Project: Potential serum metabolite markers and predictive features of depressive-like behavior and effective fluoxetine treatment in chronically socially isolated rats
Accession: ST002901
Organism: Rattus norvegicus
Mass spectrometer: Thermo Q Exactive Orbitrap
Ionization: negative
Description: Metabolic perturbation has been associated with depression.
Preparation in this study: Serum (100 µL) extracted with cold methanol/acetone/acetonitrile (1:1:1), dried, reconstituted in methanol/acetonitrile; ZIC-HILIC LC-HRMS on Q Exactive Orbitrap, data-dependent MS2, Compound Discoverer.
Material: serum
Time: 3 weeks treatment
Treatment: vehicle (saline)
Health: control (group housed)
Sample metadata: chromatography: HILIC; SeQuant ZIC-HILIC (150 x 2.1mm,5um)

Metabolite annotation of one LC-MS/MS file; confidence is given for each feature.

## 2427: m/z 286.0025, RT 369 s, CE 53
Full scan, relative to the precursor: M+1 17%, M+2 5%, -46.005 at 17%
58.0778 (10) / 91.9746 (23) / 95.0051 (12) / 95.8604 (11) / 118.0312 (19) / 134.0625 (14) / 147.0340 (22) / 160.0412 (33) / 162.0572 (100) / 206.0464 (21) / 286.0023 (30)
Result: Ion formula C10H8NO7S-; adduct and structure open.
Fragment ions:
- 134.0625 C8H8NO-
- 160.0412 C9H6NO2-
- 162.0572 C9H8NO2-
- 206.0464 C10H8NO4-
- 286.0023 C10H8NO7S- precursor

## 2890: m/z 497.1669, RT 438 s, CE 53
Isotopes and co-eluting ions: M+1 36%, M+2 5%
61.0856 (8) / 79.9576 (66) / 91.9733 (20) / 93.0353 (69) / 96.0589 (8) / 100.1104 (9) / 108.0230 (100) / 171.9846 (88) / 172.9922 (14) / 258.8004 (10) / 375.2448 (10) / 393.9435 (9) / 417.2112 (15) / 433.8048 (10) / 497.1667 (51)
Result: C24H33O7S2-; most likely C24H34O7S2 as [M-H]-. No structure assigned.
Possible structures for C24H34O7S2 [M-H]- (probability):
- 4-dodecyl-2-(4-sulfophenoxy)benzenesulfonic acid, CCCCCCCCCCCCc1ccc(S(=O)(=O)O)c(Oc2ccc(S(=O)(=O)O)cc2)c1: 0.22
- 2-dodecyl-4-(4-sulfophenoxy)benzenesulfonic acid, CCCCCCCCCCCCc1cc(Oc2ccc(S(=O)(=O)O)cc2)ccc1S(=O)(=O)O: 0.07
- 2-dodecyl-6-(4-sulfophenoxy)benzenesulfonic acid, CCCCCCCCCCCCc1cccc(Oc2ccc(S(=O)(=O)O)cc2)c1S(=O)(=O)O: 0.07
- 2-dodecyl-3-(2-sulfophenoxy)benzenesulfonic acid, CCCCCCCCCCCCc1c(Oc2ccccc2S(=O)(=O)O)cccc1S(=O)(=O)O: 0.05
- 5-dodecyl-2-(4-sulfophenoxy)benzenesulfonic acid, CCCCCCCCCCCCc1ccc(Oc2ccc(S(=O)(=O)O)cc2)c(S(=O)(=O)O)c1: 0.04
- something else: 0.55
Fragment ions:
- 93.0353 C6H5O-
- 108.0230 C6H4O2-•
- 171.9846 C6H4O4S-•
- 172.9922 C6H5O4S-
- 417.2112 C24H33O4S-
- 497.1667 C24H33O7S2- precursor

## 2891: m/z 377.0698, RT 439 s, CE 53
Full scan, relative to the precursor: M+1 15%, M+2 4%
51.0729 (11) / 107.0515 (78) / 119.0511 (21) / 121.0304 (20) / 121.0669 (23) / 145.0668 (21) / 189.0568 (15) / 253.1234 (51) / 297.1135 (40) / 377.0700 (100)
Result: C18H17O7S-; most likely C18H18O7S as [M-H]-. No structure assigned. Class: Furanoid lignans.
Possible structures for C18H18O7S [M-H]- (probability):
- Enterolactone 3''-sulfate, O=C1OCC(Cc2cccc(OS(=O)(=O)O)c2)C1Cc1cccc(O)c1: 0.30
- Enterolactone 3'-sulfate, O=C1OCC(Cc2cccc(O)c2)C1Cc1cccc(OS(=O)(=O)O)c1: 0.16
- something else: 0.54
Fragment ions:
- 107.0515 C7H7O-
- 119.0511 C8H7O-
- 121.0304 C7H5O2-
- 121.0669 C8H9O-
- 145.0668 C10H9O-
- 189.0568 C11H9O3-
- 253.1234 C17H17O2-
- 297.1135 C18H17O4-
- 377.0700 C18H17O7S- precursor

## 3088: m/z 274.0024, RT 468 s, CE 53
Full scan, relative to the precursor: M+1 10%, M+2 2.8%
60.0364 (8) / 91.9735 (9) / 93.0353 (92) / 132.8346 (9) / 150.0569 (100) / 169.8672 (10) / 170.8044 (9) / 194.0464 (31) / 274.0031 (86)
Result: C9H8NO7S-; most likely C9H9NO7S as [M-H]-. No structure assigned.
Possible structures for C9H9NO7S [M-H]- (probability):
- 4-Hydroxyhippuric acid sulfate, O=C(O)CNC(=O)c1cccc(OS(=O)(=O)O)c1: 0.26
- something else: 0.74
Fragment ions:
- 93.0353 C6H5O-
- 150.0569 C8H8NO2-
- 194.0464 C9H8NO4-
- 274.0031 C9H8NO7S- precursor

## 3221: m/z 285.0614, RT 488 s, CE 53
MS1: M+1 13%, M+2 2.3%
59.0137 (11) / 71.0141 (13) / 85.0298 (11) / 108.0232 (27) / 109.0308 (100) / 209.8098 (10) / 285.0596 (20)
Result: Best formula C10H14ClF3N2O2 as [M-H]-; not identified further.
Fragment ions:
- 59.0137 C2H3O2-
- 71.0141 C3H3O2-
- 85.0298 C4H5O2-
- 108.0232 C3H7ClNO-
- 109.0308 C6H5O2-

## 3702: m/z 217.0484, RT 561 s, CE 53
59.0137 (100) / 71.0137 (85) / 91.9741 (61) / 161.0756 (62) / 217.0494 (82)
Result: [M+Cl]- of C6H14O6: Mannitol, OCC(O)C(O)C(O)C(O)CO, or an isomer much like it.
Possible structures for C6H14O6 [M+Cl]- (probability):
- Mannitol, OCC(O)C(O)C(O)C(O)CO: 0.94
- something else: 0.06
Fragment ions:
- 59.0137 C2H3O2-
- 71.0137 C3H3O2-
- 217.0494 C6H14ClO6- precursor

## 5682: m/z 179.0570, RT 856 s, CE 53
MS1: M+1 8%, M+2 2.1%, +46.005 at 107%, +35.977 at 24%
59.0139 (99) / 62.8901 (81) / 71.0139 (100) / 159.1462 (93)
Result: Ion formula C7H7N4O2-; adduct and structure open.
Fragment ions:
- 59.0139 C2H3O2-
- 71.0139 C3H3O2-

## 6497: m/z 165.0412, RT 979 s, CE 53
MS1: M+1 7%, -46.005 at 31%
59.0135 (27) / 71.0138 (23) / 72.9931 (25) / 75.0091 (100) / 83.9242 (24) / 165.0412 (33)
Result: Ion formula C5H9O6-; adduct and structure open.
Fragment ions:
- 59.0135 C2H3O2-
- 71.0138 C3H3O2-
- 72.9931 C2HO3-
- 75.0091 C2H3O3-
- 165.0412 C5H9O6- precursor

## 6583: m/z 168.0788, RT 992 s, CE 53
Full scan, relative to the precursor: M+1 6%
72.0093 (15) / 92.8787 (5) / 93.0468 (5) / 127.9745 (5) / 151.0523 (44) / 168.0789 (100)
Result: C7H10N3O2-; most likely C7H11N3O2 as [M-H]-. No structure assigned.
Possible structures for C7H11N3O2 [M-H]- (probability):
- 3-methylhistidine, Cn1cncc1CC(N)C(=O)O: 0.26
- 1-Methyl-L-histidine, Cn1cnc(CC(N)C(=O)O)c1: 0.18
- something else: 0.56
Fragment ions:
- 72.0093 C2H2NO2-
- 93.0468 C5H5N2-
- 151.0523 C7H7N2O2-
- 168.0789 C7H10N3O2- precursor

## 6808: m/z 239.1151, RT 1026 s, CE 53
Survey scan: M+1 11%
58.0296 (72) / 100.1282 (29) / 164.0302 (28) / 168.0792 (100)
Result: Best structure, with high confidence: Anserine, Cn1cncc1CC(NC(=O)CCN)C(=O)O (C10H16N4O3, [M-H]-).
Possible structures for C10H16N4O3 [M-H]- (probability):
- Anserine, Cn1cncc1CC(NC(=O)CCN)C(=O)O: 0.93
- something else: 0.07
Fragment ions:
- 58.0296 C2H4NO-
- 168.0792 C7H10N3O2- (piece *NC(Cc1cncn1C)C(=O)O)
